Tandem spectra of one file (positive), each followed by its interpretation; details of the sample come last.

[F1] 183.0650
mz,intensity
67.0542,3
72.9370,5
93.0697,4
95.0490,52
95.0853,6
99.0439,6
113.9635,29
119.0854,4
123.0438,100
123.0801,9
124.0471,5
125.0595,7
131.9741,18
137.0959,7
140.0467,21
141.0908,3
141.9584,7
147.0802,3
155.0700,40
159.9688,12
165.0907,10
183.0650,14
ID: Likely formula C9H10O4 ([M+H]+, ion C9H11O4+). Estimated probability 0.94. RT = 160 s.
Chance of each structure for C9H10O4 [M+H]+: Syringaldehyde, COc1cc(C=O)cc(OC)c1O (0.28); 5-hydroxy-2,4-dimethoxybenzaldehyde, COc1cc(OC)c(C=O)cc1O (0.03); 4-hydroxy-2,5-dimethoxybenzaldehyde, COc1cc(C=O)c(OC)cc1O (0.03); not listed (0.66)

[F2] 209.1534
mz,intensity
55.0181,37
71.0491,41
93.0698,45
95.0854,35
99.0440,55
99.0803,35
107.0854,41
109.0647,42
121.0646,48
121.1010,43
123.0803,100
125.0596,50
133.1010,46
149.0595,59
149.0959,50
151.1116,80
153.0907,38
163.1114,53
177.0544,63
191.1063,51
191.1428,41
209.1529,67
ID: Ion formula C13H21O2+; adduct and structure open. May be an in-source fragment. Estimated probability 1.00. RT = 189 s

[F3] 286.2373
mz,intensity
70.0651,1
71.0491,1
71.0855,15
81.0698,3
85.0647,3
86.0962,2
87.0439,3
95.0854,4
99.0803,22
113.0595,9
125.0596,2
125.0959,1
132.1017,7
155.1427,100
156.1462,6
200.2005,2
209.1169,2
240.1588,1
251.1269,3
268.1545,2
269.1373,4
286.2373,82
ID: Ion formula C16H32NO3+; adduct and structure open. Estimated probability 0.99. RT = 210 s

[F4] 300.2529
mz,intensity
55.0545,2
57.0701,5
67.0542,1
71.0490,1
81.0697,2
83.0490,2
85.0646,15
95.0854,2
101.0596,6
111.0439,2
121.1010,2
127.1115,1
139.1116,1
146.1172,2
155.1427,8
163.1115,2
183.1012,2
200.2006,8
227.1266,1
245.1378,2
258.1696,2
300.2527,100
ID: Ion formula C17H34NO3+; adduct and structure open. Estimated probability 0.98. RT = 209 s

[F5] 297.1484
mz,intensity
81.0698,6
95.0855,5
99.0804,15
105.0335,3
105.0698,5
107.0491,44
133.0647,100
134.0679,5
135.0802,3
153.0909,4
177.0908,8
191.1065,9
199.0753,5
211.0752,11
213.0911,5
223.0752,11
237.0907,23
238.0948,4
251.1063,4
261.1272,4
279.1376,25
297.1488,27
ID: Ion formula C19H21O3+; adduct and structure open. Estimated probability 1.00. RT = 217 s

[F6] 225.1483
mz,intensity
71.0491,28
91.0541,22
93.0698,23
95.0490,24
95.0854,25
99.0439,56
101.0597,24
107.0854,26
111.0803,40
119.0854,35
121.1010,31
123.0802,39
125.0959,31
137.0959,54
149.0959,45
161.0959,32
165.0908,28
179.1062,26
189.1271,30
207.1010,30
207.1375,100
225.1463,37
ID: Likely formula C13H20O3 ([M+H]+, ion C13H21O3+). Estimated probability 0.89. RT = 191 s

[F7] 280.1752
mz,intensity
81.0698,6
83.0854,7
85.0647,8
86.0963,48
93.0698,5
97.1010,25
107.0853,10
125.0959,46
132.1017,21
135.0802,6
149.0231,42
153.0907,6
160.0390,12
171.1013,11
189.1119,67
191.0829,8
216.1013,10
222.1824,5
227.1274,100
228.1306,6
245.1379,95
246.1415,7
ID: Ion formula C12H26NO6+; adduct and structure open. Estimated probability 1.00. RT = 205 s

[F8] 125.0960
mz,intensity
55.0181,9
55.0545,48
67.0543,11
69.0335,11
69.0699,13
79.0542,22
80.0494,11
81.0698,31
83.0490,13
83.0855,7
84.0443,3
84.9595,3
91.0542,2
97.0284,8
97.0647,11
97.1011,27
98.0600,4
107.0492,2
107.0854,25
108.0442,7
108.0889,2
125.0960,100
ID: Ion formula C8H13O+; adduct and structure open. May be an in-source fragment. Estimated probability 1.00. RT = 177 s

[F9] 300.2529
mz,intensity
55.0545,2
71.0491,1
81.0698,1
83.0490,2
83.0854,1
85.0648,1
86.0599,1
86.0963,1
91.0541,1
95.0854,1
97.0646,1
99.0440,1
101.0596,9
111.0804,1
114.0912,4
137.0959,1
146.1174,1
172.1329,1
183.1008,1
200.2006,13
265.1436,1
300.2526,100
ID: Ion formula C17H34NO3+; adduct and structure open. Estimated probability 0.98. RT = 195 s.
Chance of each structure for C17H34NO3 [M]+: 3-carboxybutyl-diethyl-[(Z)-2-hydroxyoct-1-enyl]azanium, CCCCCCC(O)=C[N+](CC)(CC)CCC(C)C(=O)O (0.07); CC(=O)CCCCCCCC[N+](C)(C)CCCCC(=O)O (in silico) (0.04); not listed (0.89)

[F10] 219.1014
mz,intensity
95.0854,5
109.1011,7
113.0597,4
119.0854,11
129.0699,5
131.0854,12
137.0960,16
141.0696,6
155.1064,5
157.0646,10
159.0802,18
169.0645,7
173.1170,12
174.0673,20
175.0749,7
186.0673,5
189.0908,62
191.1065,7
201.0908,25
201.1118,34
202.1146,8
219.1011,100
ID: Ion formula C13H15O3+; adduct and structure open. Estimated probability 1.00. RT = 190 s

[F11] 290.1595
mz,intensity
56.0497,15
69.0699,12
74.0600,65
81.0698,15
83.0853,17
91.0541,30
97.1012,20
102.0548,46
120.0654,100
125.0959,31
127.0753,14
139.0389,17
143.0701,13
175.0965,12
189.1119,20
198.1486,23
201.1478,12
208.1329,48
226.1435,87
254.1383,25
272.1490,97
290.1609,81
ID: Likely formula C13H23NO6 ([M+H]+, ion C13H24NO6+). Estimated probability 0.98. RT = 178 s.
Chance of each structure for C13H23NO6 [M+H]+: CC(O)C(NC(=O)CCCCCCCC(=O)O)C(=O)O (in silico) (0.15); not listed (0.85)

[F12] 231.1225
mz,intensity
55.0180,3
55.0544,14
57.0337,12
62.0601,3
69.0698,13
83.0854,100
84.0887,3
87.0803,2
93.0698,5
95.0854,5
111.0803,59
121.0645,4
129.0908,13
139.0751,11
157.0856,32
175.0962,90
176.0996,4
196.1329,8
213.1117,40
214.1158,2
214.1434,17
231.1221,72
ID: Ion formula C11H19O5+; adduct and structure open. Estimated probability 1.00. RT = 169 s

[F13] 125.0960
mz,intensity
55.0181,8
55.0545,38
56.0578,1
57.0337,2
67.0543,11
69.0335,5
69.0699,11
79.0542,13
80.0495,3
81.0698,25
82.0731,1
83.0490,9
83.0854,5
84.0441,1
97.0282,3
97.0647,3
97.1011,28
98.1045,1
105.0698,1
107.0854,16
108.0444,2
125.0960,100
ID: Ion formula C8H13O+; adduct and structure open. Estimated probability 1.00. RT = 208 s

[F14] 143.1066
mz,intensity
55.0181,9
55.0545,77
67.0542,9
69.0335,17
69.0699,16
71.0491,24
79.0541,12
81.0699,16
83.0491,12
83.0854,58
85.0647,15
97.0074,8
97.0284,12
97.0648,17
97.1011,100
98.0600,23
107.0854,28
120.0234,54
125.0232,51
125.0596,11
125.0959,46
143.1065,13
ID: Ion formula C8H15O2+; adduct and structure open. May be an in-source fragment. Estimated probability 1.00. RT = 176 s

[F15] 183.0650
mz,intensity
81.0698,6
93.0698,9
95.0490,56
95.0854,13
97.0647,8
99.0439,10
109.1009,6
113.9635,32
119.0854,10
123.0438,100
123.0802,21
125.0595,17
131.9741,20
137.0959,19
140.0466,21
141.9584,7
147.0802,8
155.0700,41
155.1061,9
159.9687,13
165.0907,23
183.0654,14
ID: Level 3: C9H10O4 | [M+H]+ | Syringaldehyde or isomer | COc1cc(C=O)cc(OC)c1O. Class: Benzenoids > Phenols. RT = 181 s

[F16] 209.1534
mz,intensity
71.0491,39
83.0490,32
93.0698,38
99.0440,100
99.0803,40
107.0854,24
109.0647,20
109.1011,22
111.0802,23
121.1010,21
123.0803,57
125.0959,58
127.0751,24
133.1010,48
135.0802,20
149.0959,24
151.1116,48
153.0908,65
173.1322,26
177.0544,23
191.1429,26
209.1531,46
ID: Ion formula C13H21O2+; adduct and structure open. Estimated probability 1.00. RT = 178 s

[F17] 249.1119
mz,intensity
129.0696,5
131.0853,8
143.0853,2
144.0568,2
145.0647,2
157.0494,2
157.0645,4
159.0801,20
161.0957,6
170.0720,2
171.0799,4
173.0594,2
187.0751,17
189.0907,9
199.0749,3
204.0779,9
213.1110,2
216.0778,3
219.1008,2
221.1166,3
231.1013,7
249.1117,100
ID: Ion formula C14H17O4+; adduct and structure open. Estimated probability 1.00. RT = 178 s

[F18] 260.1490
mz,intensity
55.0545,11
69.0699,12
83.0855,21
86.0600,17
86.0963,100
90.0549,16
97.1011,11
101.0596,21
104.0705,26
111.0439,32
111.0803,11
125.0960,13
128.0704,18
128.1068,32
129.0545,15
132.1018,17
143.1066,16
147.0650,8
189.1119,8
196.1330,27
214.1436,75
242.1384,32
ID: Likely formula C12H21NO5 ([M+H]+, ion C12H22NO5+). Likely class: Carboxylic acids and derivatives. Estimated probability 0.99. RT = 193 s.
Chance of each structure for C12H21NO5 [M+H]+: CCC(C)C(NC(=O)CCCCC(=O)O)C(=O)O (in silico) (0.13); 6-[(1-carboxy-3-methylbutyl)amino]-6-oxohexanoic acid, CC(C)CC(NC(=O)CCCCC(=O)O)C(=O)O (in silico) (0.05); CC(NC(=O)CCCCCCCC(=O)O)C(=O)O (in silico) (0.04); not listed (0.78)

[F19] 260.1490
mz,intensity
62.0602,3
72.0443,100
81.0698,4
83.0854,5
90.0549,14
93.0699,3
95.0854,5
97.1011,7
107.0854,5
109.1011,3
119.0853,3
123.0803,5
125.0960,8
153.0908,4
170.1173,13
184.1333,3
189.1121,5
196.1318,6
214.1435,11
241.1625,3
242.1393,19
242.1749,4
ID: Likely formula C12H21NO5 ([M+H]+, ion C12H22NO5+). Estimated probability 0.89. RT = 215 s.
Chance of each structure for C12H21NO5 [M+H]+: CC(NC(=O)CCCCCCCC(=O)O)C(=O)O (in silico) (0.13); O=CN(CCO)C(=O)CCCCCCCC(=O)O (in silico) (0.04); not listed (0.83)

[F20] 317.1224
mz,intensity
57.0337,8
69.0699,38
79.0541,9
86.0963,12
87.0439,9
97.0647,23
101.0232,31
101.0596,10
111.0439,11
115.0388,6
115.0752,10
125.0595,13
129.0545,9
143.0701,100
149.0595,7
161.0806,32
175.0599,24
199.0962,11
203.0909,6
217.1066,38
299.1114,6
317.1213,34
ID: Formula only (level 4): C14H20O8, [M+H]+. RT = 187 s

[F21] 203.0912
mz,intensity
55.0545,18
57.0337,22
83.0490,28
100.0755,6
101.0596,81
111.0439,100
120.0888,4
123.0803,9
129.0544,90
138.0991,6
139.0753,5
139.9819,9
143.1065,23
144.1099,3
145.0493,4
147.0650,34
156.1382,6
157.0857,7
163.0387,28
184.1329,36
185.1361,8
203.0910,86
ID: Ion formula C9H15O5+; adduct and structure open. Estimated probability 1.00. RT = 176 s

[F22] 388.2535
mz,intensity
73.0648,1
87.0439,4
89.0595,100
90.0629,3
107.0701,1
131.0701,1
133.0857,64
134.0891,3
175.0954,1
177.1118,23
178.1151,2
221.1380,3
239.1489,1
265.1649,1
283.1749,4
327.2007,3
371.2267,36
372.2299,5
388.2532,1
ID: C16H34O9, seen as [M+NH4]+; assigned to Octaethylene glycol, OCCOCCOCCOCCOCCOCCOCCOCCO. Likely class: Organooxygen compounds. Estimated probability 0.91. RT = 164 s.
Chance of each structure for C16H34O9 [M+NH4]+: Octaethylene glycol, OCCOCCOCCOCCOCCOCCOCCOCCO (0.91); not listed (0.09)

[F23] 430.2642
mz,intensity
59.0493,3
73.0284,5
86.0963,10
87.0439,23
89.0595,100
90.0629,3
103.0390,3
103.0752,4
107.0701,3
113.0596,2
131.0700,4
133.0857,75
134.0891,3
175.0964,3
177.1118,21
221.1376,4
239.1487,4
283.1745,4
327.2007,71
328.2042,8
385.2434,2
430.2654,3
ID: Likely formula C18H36O10 ([M+NH4]+, ion C18H40NO10+). Likely class: Organooxygen compounds. Estimated probability 0.96. RT = 184 s.
Chance of each structure for C18H36O10 [M+NH4]+: COC(=O)CCOCCOCCOCCOCCOCCOCCOCCO (0.10); O=C(O)CCCOCCOCCOCCOCCOCCOCCOCCO (in silico) (0.06); CC(=O)C(O)COCCOCCOCCOCCOCCOCCOCCO (in silico) (0.03); not listed (0.81)

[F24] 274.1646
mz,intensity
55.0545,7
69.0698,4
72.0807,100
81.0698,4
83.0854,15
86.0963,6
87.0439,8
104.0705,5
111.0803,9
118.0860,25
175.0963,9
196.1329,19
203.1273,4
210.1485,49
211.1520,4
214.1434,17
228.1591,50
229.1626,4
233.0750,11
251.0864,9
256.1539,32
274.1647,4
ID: Likely formula C13H23NO5 ([M+H]+, ion C13H24NO5+). Likely class: Carboxylic acids and derivatives. Estimated probability 0.99. RT = 207 s.
Chance of each structure for C13H23NO5 [M+H]+: CC(C)C(NC(=O)CCCCCCC(=O)O)C(=O)O (in silico) (0.15); not listed (0.85)

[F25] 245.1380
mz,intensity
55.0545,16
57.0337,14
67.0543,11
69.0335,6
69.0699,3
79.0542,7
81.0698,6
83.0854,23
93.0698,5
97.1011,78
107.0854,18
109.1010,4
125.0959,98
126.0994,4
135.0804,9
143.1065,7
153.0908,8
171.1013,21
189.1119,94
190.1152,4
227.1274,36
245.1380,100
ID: Ion formula C12H21O5+; adduct and structure open. Estimated probability 1.00. RT = 203 s

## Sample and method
Source given for the study: built environment
Mass spectrometer: Q Exactive
Preparation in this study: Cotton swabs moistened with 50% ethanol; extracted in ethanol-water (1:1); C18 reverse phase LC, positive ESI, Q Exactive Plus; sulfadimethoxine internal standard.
Surface location: stair_handrail
Setting: research building
Material: metal surface swab
Method: C18 positive ESI Q Exactive Plus
Extract: 50% ethanol
Project: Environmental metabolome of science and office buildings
